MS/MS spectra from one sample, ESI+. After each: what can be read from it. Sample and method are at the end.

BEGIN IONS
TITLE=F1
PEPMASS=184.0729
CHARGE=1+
184.072 19 C5H15NO4P+ (precursor)
166.065 5
147.044 4
143.007 4
137.078 5
136.075 32
124.999 100 C2H6O4P+ loss of C3H9N
123.043 24
119.051 12
116.995 4
107.049 8
105.043 5
104.108 12
98.984 77 H4O4P+ loss of C5H11N
95.048 7
91.055 36
86.097 14
END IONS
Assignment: C5H15NO4P, seen as [M]+; assigned to Phosphocholine, C[N+](C)(C)CCOP(=O)([O-])O. (p = 0.90). Elutes at 0.3 min.
Ranked candidates for C5H14NO4P [M]+: 0.90 Phosphocholine, C[N+](C)(C)CCOP(=O)([O-])O; 0.10 not listed

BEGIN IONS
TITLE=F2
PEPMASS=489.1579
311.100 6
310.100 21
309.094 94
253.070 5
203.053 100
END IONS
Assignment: Unassigned. Elutes at 0.5 min.

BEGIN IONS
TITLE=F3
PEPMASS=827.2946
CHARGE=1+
427.147 3
426.146 22
425.143 100
319.099 6 C11H20NaO9+
309.096 3
185.042 4 C6H10NaO5+
157.047 15 C5H10NaO4+
107.050 5 C7H7O+
END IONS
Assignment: Ion formula C36H52NaO20+; adduct and structure open. (p = 0.95). Elutes at 2.0 min.

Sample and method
Source given for the study: food metagenome
MS platform: maXis
Preparation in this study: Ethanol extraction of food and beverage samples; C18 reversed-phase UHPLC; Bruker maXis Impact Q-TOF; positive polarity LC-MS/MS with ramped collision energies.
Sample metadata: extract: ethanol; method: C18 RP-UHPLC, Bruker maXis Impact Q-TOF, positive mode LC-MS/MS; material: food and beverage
Dataset: Global Foodomics dataset 3500
